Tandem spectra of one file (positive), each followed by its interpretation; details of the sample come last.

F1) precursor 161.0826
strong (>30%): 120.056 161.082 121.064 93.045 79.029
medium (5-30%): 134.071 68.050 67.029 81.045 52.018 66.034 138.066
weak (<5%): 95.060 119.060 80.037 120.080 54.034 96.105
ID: Composition C8H9N4+; not identified further. Retention 9.7 min.
Fragment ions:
- 52.018 C3H2N+ (loss of C5H7N3)
- 66.034 C4H4N+ (loss of C4H5N3)
- 67.029 C3H3N2+ (loss of C5H6N2)
- 68.050 C4H6N+ (loss of C4H3N3)
- 79.029 C4H3N2+ (loss of C4H6N2)
- 81.045 C4H5N2+ (loss of C4H4N2)
- 93.045 C5H5N2+ (loss of C3H4N2)
- 95.060 C5H7N2+ (loss of C3H2N2)
- 120.056 C6H6N3+ (loss of C2H3N)
- 121.064 C6H7N3+•
- 134.071 C7H8N3+ (loss of HCN)
- 161.082 C8H9N4+ precursor

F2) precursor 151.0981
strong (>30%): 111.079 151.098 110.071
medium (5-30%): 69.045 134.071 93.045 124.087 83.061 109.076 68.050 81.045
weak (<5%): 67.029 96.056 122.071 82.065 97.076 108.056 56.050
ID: Composition C7H11N4+; not identified further. Retention 9.7 min.
Fragment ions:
- 67.029 C3H3N2+ (loss of C4H8N2)
- 68.050 C4H6N+ (loss of C3H5N3)
- 69.045 C3H5N2+ (loss of C4H6N2)
- 81.045 C4H5N2+ (loss of C3H6N2)
- 82.065 C5H8N+ (loss of C2H3N3)
- 83.061 C4H7N2+ (loss of C3H4N2)
- 93.045 C5H5N2+ (loss of C2H6N2)
- 96.056 C4H6N3+ (loss of C3H5N)
- 109.076 C6H9N2+ (loss of CH2N2)
- 110.071 C5H8N3+ (loss of C2H3N)
- 122.071 C6H8N3+ (loss of CH3N)
- 124.087 C6H10N3+ (loss of HCN)
- 134.071 C7H8N3+ (loss of NH3)
- 151.098 C7H11N4+ precursor

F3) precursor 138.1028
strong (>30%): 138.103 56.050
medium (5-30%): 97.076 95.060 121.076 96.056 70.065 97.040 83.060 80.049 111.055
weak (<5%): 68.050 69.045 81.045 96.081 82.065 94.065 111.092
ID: Composition C7H12N3+; not identified further. Retention 9.7 min.
Fragment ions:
- 56.050 C3H6N+ (loss of C4H6N2)
- 68.050 C4H6N+ (loss of C3H6N2)
- 69.045 C3H5N2+ (loss of C4H7N)
- 70.065 C4H8N+ (loss of C3H4N2)
- 80.049 C5H6N+ (loss of C2H6N2)
- 81.045 C4H5N2+ (loss of C3H7N)
- 82.065 C5H8N+ (loss of C2H4N2)
- 83.060 C4H7N2+ (loss of C3H5N)
- 94.065 C6H8N+ (loss of CH4N2)
- 95.060 C5H7N2+ (loss of C2H5N)
- 96.056 C4H6N3+ (loss of C3H6)
- 96.081 C6H10N+ (loss of CH2N2)
- 97.076 C5H9N2+ (loss of C2H3N)
- 111.092 C6H11N2+ (loss of HCN)
- 121.076 C7H9N2+ (loss of NH3)
- 138.103 C7H12N3+ precursor

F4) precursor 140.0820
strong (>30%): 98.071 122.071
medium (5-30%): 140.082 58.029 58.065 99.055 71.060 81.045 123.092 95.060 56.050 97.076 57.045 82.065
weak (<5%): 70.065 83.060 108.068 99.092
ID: Ion C6H10N3O+, likely [M+H]+ of C6H9N3O; structure open. Likely class: Organonitrogen compounds. Retention 9.7 min.
Fragment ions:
- 56.050 C3H6N+ (loss of C3H4N2O)
- 57.045 C2H5N2+ (loss of C4H5NO)
- 58.029 C2H4NO+ (loss of C4H6N2)
- 58.065 C3H8N+ (loss of C3H2N2O)
- 70.065 C4H8N+ (loss of C2H2N2O)
- 71.060 C3H7N2+ (loss of C3H3NO)
- 81.045 C4H5N2+ (loss of C2H5NO)
- 82.065 C5H8N+ (loss of CH2N2O)
- 83.060 C4H7N2+ (loss of C2H3NO)
- 95.060 C5H7N2+ (loss of CH3NO)
- 97.076 C5H9N2+ (loss of HNCO)
- 98.071 C4H8N3+ (loss of C2H2O)
- 99.055 C4H7N2O+ (loss of C2H3N)
- 122.071 C6H8N3+ (loss of H2O)
- 140.082 C6H10N3O+ precursor

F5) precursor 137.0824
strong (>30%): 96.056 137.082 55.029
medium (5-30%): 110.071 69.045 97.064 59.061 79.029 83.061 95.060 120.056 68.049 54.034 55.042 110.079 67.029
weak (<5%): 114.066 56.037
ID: Composition C6H9N4+; not identified further. Retention 9.7 min.
Fragment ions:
- 54.034 C3H4N+ (loss of C3H5N3)
- 55.029 C2H3N2+ (loss of C4H6N2)
- 59.061 C2H7N2+ (loss of C4H2N2)
- 67.029 C3H3N2+ (loss of C3H6N2)
- 68.049 C4H6N+ (loss of C2H3N3)
- 69.045 C3H5N2+ (loss of C3H4N2)
- 79.029 C4H3N2+ (loss of C2H6N2)
- 83.061 C4H7N2+ (loss of C2H2N2)
- 95.060 C5H7N2+ (loss of CH2N2)
- 96.056 C4H6N3+ (loss of C2H3N)
- 110.071 C5H8N3+ (loss of HCN)
- 120.056 C6H6N3+ (loss of NH3)
- 137.082 C6H9N4+ precursor

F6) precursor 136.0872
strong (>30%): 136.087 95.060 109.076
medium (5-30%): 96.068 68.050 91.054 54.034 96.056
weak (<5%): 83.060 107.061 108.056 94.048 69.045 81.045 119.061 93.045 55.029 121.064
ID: Composition C7H10N3+; not identified further. Retention 9.7 min.
Fragment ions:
- 54.034 C3H4N+ (loss of C4H6N2)
- 55.029 C2H3N2+ (loss of C5H7N)
- 68.050 C4H6N+ (loss of C3H4N2)
- 69.045 C3H5N2+ (loss of C4H5N)
- 81.045 C4H5N2+ (loss of C3H5N)
- 83.060 C4H7N2+ (loss of C3H3N)
- 93.045 C5H5N2+ (loss of C2H5N)
- 95.060 C5H7N2+ (loss of C2H3N)
- 96.056 C4H6N3+ (loss of C3H4)
- 107.061 C6H7N2+ (loss of CH3N)
- 108.056 C5H6N3+ (loss of C2H4)
- 109.076 C6H9N2+ (loss of HCN)
- 119.061 C7H7N2+ (loss of NH3)
- 136.087 C7H10N3+ precursor

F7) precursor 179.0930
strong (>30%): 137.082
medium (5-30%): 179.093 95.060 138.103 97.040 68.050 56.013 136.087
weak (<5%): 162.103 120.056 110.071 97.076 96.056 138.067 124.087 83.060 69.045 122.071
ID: Composition C8H11N4O+; not identified further. Retention 9.7 min.
Fragment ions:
- 56.013 C2H2NO+ (loss of C6H9N3)
- 68.050 C4H6N+ (loss of C4H5N3O)
- 95.060 C5H7N2+ (loss of C3H4N2O)
- 97.040 C4H5N2O+ (loss of C4H6N2)
- 97.076 C5H9N2+ (loss of C3H2N2O)
- 110.071 C5H8N3+ (loss of C3H3NO)
- 120.056 C6H6N3+ (loss of C2H5NO)
- 136.087 C7H10N3+ (loss of HNCO)
- 137.082 C6H9N4+ (loss of C2H2O)
- 179.093 C8H11N4O+ precursor

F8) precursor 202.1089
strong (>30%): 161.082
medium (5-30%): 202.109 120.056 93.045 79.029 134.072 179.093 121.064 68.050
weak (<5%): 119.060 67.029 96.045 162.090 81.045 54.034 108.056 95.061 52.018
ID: Composition C10H12N5+; not identified further. Retention 9.7 min.
Fragment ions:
- 68.050 C4H6N+ (loss of C6H6N4)
- 79.029 C4H3N2+ (loss of C6H9N3)
- 93.045 C5H5N2+ (loss of C5H7N3)
- 120.056 C6H6N3+ (loss of C4H6N2)
- 134.072 C7H8N3+ (loss of C3H4N2)
- 161.082 C8H9N4+ (loss of C2H3N)
- 202.109 C10H12N5+ precursor

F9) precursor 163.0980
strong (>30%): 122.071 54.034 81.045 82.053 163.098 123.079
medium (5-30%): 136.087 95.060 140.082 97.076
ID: Composition C8H11N4+; not identified further. Retention 9.7 min.
Fragment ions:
- 54.034 C3H4N+ (loss of C5H7N3)
- 81.045 C4H5N2+ (loss of C4H6N2)
- 95.060 C5H7N2+ (loss of C3H4N2)
- 97.076 C5H9N2+ (loss of C3H2N2)
- 122.071 C6H8N3+ (loss of C2H3N)
- 123.079 C6H9N3+•
- 136.087 C7H10N3+ (loss of HCN)
- 163.098 C8H11N4+ precursor

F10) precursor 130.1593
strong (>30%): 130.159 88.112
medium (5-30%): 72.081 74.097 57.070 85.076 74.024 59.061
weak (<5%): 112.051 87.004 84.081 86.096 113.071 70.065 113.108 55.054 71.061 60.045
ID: Composition C8H20N+; not identified further. Likely class: Organonitrogen compounds. Retention 9.7 min.
Fragment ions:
- 57.070 C4H9+ (loss of C4H11N)
- 72.081 C4H10N+ (loss of C4H10)
- 74.097 C4H12N+ (loss of C4H8)
- 86.096 C5H12N+ (loss of C3H8)
- 88.112 C5H14N+ (loss of C3H6)
- 130.159 C8H20N+ precursor

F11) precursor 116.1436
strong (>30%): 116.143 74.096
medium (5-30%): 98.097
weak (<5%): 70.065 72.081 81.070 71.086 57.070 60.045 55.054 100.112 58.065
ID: Ion C7H18N+, likely [M+H]+ of C7H17N; structure open. Likely class: Organonitrogen compounds. Retention 9.7 min.
Fragment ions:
- 72.081 C4H10N+ (loss of C3H8)
- 74.096 C4H12N+ (loss of C3H6)
- 116.143 C7H18N+ precursor
Structure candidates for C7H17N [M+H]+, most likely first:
- N,N-diethylpropan-2-amine, CCN(CC)C(C)C: 0.10
- CCCN(CC)CC: 0.06
- not listed: 0.84

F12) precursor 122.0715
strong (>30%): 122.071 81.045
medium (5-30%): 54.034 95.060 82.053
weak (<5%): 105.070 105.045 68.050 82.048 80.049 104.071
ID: Composition C6H8N3+; not identified further. Retention 9.7 min.
Fragment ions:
- 54.034 C3H4N+ (loss of C3H4N2)
- 68.050 C4H6N+ (loss of C2H2N2)
- 81.045 C4H5N2+ (loss of C2H3N)
- 95.060 C5H7N2+ (loss of HCN)
- 105.045 C6H5N2+ (loss of NH3)
- 122.071 C6H8N3+ precursor

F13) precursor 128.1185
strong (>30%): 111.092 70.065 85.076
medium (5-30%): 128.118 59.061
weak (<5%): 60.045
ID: Composition C6H14N3+; not identified further. Retention 9.7 min.
Fragment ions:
- 59.061 C2H7N2+ (loss of C4H7N)
- 70.065 C4H8N+ (loss of C2H6N2)
- 85.076 C4H9N2+ (loss of C2H5N)
- 111.092 C6H11N2+ (loss of NH3)
- 128.118 C6H14N3+ precursor
Structure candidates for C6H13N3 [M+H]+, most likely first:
- 2-(2-methyl-4,5-dihydroimidazol-1-yl)ethanamine, CC1=NCCN1CCN: 0.10
- not listed: 0.90

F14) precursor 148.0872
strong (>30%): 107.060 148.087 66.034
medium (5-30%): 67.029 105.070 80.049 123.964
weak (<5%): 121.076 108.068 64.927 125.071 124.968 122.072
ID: Composition C8H10N3+; not identified further. Retention 9.7 min.
Fragment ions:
- 66.034 C4H4N+ (loss of C4H6N2)
- 67.029 C3H3N2+ (loss of C5H7N)
- 80.049 C5H6N+ (loss of C3H4N2)
- 107.060 C6H7N2+ (loss of C2H3N)
- 121.076 C7H9N2+ (loss of HCN)
- 148.087 C8H10N3+ precursor

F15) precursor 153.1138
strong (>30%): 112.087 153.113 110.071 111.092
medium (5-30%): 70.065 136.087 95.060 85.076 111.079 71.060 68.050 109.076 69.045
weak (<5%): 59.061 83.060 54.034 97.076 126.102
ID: Composition C7H13N4+; not identified further. Retention 9.7 min.
Fragment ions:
- 59.061 C2H7N2+ (loss of C5H6N2)
- 68.050 C4H6N+ (loss of C3H7N3)
- 69.045 C3H5N2+ (loss of C4H8N2)
- 70.065 C4H8N+ (loss of C3H5N3)
- 71.060 C3H7N2+ (loss of C4H6N2)
- 85.076 C4H9N2+ (loss of C3H4N2)
- 95.060 C5H7N2+ (loss of C2H6N2)
- 109.076 C6H9N2+ (loss of CH4N2)
- 110.071 C5H8N3+ (loss of C2H5N)
- 111.092 C6H11N2+ (loss of CH2N2)
- 112.087 C5H10N3+ (loss of C2H3N)
- 136.087 C7H10N3+ (loss of NH3)
- 153.113 C7H13N4+ precursor

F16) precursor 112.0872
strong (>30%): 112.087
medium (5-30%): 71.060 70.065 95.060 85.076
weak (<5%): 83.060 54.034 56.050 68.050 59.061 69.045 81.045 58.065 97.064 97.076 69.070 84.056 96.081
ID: Composition C5H10N3+; not identified further. Retention 9.7 min.
Fragment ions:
- 54.034 C3H4N+ (loss of C2H6N2)
- 56.050 C3H6N+ (loss of C2H4N2)
- 58.065 C3H8N+ (loss of C2H2N2)
- 59.061 C2H7N2+ (loss of C3H3N)
- 68.050 C4H6N+ (loss of CH4N2)
- 69.045 C3H5N2+ (loss of C2H5N)
- 70.065 C4H8N+ (loss of CH2N2)
- 71.060 C3H7N2+ (loss of C2H3N)
- 81.045 C4H5N2+ (loss of CH5N)
- 83.060 C4H7N2+ (loss of CH3N)
- 85.076 C4H9N2+ (loss of HCN)
- 95.060 C5H7N2+ (loss of NH3)
- 112.087 C5H10N3+ precursor

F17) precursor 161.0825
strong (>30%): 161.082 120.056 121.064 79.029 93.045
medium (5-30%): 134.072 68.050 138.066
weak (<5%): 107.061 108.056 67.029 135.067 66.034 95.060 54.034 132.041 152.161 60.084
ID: Composition C8H9N4+; not identified further. Retention 9.7 min.
Fragment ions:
- 67.029 C3H3N2+ (loss of C5H6N2)
- 68.050 C4H6N+ (loss of C4H3N3)
- 79.029 C4H3N2+ (loss of C4H6N2)
- 93.045 C5H5N2+ (loss of C3H4N2)
- 107.061 C6H7N2+ (loss of C2H2N2)
- 108.056 C5H6N3+ (loss of C3H3N)
- 120.056 C6H6N3+ (loss of C2H3N)
- 121.064 C6H7N3+•
- 134.072 C7H8N3+ (loss of HCN)
- 161.082 C8H9N4+ precursor

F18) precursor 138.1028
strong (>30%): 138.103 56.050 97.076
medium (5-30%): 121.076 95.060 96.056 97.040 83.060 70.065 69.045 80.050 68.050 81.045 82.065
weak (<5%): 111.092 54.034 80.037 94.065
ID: Composition C7H12N3+; not identified further. Retention 9.7 min.
Fragment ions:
- 54.034 C3H4N+ (loss of C4H8N2)
- 56.050 C3H6N+ (loss of C4H6N2)
- 68.050 C4H6N+ (loss of C3H6N2)
- 69.045 C3H5N2+ (loss of C4H7N)
- 70.065 C4H8N+ (loss of C3H4N2)
- 80.050 C5H6N+ (loss of C2H6N2)
- 81.045 C4H5N2+ (loss of C3H7N)
- 82.065 C5H8N+ (loss of C2H4N2)
- 83.060 C4H7N2+ (loss of C3H5N)
- 94.065 C6H8N+ (loss of CH4N2)
- 95.060 C5H7N2+ (loss of C2H5N)
- 96.056 C4H6N3+ (loss of C3H6)
- 97.076 C5H9N2+ (loss of C2H3N)
- 111.092 C6H11N2+ (loss of HCN)
- 121.076 C7H9N2+ (loss of NH3)
- 138.103 C7H12N3+ precursor

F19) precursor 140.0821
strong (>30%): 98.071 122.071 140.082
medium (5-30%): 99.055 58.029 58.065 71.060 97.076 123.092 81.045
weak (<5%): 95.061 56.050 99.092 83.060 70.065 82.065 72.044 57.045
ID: Ion C6H10N3O+, likely [M+H]+ of C6H9N3O; structure open. Retention 9.7 min.
Fragment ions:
- 56.050 C3H6N+ (loss of C3H4N2O)
- 58.029 C2H4NO+ (loss of C4H6N2)
- 58.065 C3H8N+ (loss of C3H2N2O)
- 70.065 C4H8N+ (loss of C2H2N2O)
- 71.060 C3H7N2+ (loss of C3H3NO)
- 81.045 C4H5N2+ (loss of C2H5NO)
- 82.065 C5H8N+ (loss of CH2N2O)
- 83.060 C4H7N2+ (loss of C2H3NO)
- 95.061 C5H7N2+ (loss of CH3NO)
- 97.076 C5H9N2+ (loss of HNCO)
- 98.071 C4H8N3+ (loss of C2H2O)
- 99.055 C4H7N2O+ (loss of C2H3N)
- 122.071 C6H8N3+ (loss of H2O)
- 140.082 C6H10N3O+ precursor

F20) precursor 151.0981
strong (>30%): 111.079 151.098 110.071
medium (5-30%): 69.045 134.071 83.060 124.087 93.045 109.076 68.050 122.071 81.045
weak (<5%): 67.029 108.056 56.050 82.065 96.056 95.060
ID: Composition C7H11N4+; not identified further. Retention 9.7 min.
Fragment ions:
- 67.029 C3H3N2+ (loss of C4H8N2)
- 68.050 C4H6N+ (loss of C3H5N3)
- 69.045 C3H5N2+ (loss of C4H6N2)
- 81.045 C4H5N2+ (loss of C3H6N2)
- 83.060 C4H7N2+ (loss of C3H4N2)
- 93.045 C5H5N2+ (loss of C2H6N2)
- 108.056 C5H6N3+ (loss of C2H5N)
- 109.076 C6H9N2+ (loss of CH2N2)
- 110.071 C5H8N3+ (loss of C2H3N)
- 122.071 C6H8N3+ (loss of CH3N)
- 124.087 C6H10N3+ (loss of HCN)
- 134.071 C7H8N3+ (loss of NH3)
- 151.098 C7H11N4+ precursor

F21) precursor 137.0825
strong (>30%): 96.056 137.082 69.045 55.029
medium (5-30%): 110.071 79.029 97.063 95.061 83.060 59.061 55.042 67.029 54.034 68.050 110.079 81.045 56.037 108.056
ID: Composition C6H9N4+; not identified further. Retention 9.8 min.
Fragment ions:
- 54.034 C3H4N+ (loss of C3H5N3)
- 55.029 C2H3N2+ (loss of C4H6N2)
- 59.061 C2H7N2+ (loss of C4H2N2)
- 67.029 C3H3N2+ (loss of C3H6N2)
- 68.050 C4H6N+ (loss of C2H3N3)
- 69.045 C3H5N2+ (loss of C3H4N2)
- 79.029 C4H3N2+ (loss of C2H6N2)
- 81.045 C4H5N2+ (loss of C2H4N2)
- 83.060 C4H7N2+ (loss of C2H2N2)
- 95.061 C5H7N2+ (loss of CH2N2)
- 96.056 C4H6N3+ (loss of C2H3N)
- 108.056 C5H6N3+ (loss of CH3N)
- 110.071 C5H8N3+ (loss of HCN)
- 137.082 C6H9N4+ precursor

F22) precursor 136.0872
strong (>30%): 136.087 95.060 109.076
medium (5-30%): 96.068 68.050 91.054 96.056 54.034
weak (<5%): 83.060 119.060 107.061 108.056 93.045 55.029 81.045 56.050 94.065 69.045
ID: Composition C7H10N3+; not identified further. Retention 9.8 min.
Fragment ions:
- 54.034 C3H4N+ (loss of C4H6N2)
- 68.050 C4H6N+ (loss of C3H4N2)
- 83.060 C4H7N2+ (loss of C3H3N)
- 95.060 C5H7N2+ (loss of C2H3N)
- 96.056 C4H6N3+ (loss of C3H4)
- 107.061 C6H7N2+ (loss of CH3N)
- 109.076 C6H9N2+ (loss of HCN)
- 119.060 C7H7N2+ (loss of NH3)
- 136.087 C7H10N3+ precursor

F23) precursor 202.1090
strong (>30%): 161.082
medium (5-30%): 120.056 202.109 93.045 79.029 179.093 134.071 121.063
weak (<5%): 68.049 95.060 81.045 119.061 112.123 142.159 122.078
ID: Composition C10H12N5+; not identified further. Retention 9.8 min.
Fragment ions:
- 79.029 C4H3N2+ (loss of C6H9N3)
- 93.045 C5H5N2+ (loss of C5H7N3)
- 120.056 C6H6N3+ (loss of C4H6N2)
- 134.071 C7H8N3+ (loss of C3H4N2)
- 161.082 C8H9N4+ (loss of C2H3N)
- 202.109 C10H12N5+ precursor

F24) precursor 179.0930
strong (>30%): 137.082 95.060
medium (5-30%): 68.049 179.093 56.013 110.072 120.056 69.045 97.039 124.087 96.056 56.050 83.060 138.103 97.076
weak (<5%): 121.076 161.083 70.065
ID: Composition C8H11N4O+; not identified further. Retention 9.8 min.
Fragment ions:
- 56.013 C2H2NO+ (loss of C6H9N3)
- 56.050 C3H6N+ (loss of C5H5N3O)
- 68.049 C4H6N+ (loss of C4H5N3O)
- 69.045 C3H5N2+ (loss of C5H6N2O)
- 70.065 C4H8N+ (loss of C4H3N3O)
- 83.060 C4H7N2+ (loss of C4H4N2O)
- 95.060 C5H7N2+ (loss of C3H4N2O)
- 96.056 C4H6N3+ (loss of C4H5NO)
- 97.039 C4H5N2O+ (loss of C4H6N2)
- 97.076 C5H9N2+ (loss of C3H2N2O)
- 110.072 C5H8N3+ (loss of C3H3NO)
- 120.056 C6H6N3+ (loss of C2H5NO)
- 121.076 C7H9N2+ (loss of CH2N2O)
- 124.087 C6H10N3+ (loss of C2HNO)
- 137.082 C6H9N4+ (loss of C2H2O)
- 161.083 C8H9N4+ (loss of H2O)
- 179.093 C8H11N4O+ precursor

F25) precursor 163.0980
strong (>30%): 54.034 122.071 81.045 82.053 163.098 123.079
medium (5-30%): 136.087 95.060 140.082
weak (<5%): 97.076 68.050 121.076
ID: Composition C8H11N4+; not identified further. Retention 9.8 min.
Fragment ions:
- 54.034 C3H4N+ (loss of C5H7N3)
- 81.045 C4H5N2+ (loss of C4H6N2)
- 95.060 C5H7N2+ (loss of C3H4N2)
- 97.076 C5H9N2+ (loss of C3H2N2)
- 122.071 C6H8N3+ (loss of C2H3N)
- 123.079 C6H9N3+•
- 136.087 C7H10N3+ (loss of HCN)
- 163.098 C8H11N4+ precursor

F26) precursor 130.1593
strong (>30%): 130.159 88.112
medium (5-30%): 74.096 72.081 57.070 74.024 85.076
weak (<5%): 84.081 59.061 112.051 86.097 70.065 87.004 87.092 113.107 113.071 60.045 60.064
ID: Composition C8H20N+; not identified further. Likely class: Organonitrogen compounds. Retention 9.8 min.
Fragment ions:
- 57.070 C4H9+ (loss of C4H11N)
- 72.081 C4H10N+ (loss of C4H10)
- 74.096 C4H12N+ (loss of C4H8)
- 86.097 C5H12N+ (loss of C3H8)
- 88.112 C5H14N+ (loss of C3H6)
- 130.159 C8H20N+ precursor

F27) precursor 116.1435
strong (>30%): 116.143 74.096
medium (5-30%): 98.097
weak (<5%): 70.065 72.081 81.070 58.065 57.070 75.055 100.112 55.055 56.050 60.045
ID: Ion C7H18N+, likely [M+H]+ of C7H17N; structure open. Likely class: Organonitrogen compounds. Retention 9.8 min.
Fragment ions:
- 72.081 C4H10N+ (loss of C3H8)
- 74.096 C4H12N+ (loss of C3H6)
- 116.143 C7H18N+ precursor
Structure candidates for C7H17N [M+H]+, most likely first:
- N,N-diethylpropan-2-amine, CCN(CC)C(C)C: 0.10
- CCCN(CC)CC: 0.06
- not listed: 0.84

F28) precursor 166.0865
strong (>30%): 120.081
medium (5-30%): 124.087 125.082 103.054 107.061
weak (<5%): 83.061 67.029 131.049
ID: Phenylalanine, NC(Cc1ccccc1)C(=O)O; C9H11NO2, [M+H]+. No standard was run. Likely class: Carboxylic acids and derivatives. Retention 9.8 min.
Fragment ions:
- 103.054 C8H7+ (loss of CH5NO2)
- 120.081 C8H10N+ phenylalanine immonium
Structure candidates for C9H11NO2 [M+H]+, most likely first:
- Phenylalanine, NC(Cc1ccccc1)C(=O)O: 0.90
- not listed: 0.10

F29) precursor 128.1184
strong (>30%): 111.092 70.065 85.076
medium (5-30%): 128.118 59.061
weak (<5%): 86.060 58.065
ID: Composition C6H14N3+; not identified further. Retention 9.8 min.
Fragment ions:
- 59.061 C2H7N2+ (loss of C4H7N)
- 70.065 C4H8N+ (loss of C2H6N2)
- 85.076 C4H9N2+ (loss of C2H5N)
- 111.092 C6H11N2+ (loss of NH3)
- 128.118 C6H14N3+ precursor
Structure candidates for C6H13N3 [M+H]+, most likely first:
- 2-(2-methyl-4,5-dihydroimidazol-1-yl)ethanamine, CC1=NCCN1CCN: 0.10
- not listed: 0.90

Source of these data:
Organism or sample type: Mus musculus
Mass spectrometer: Q Exactive
Data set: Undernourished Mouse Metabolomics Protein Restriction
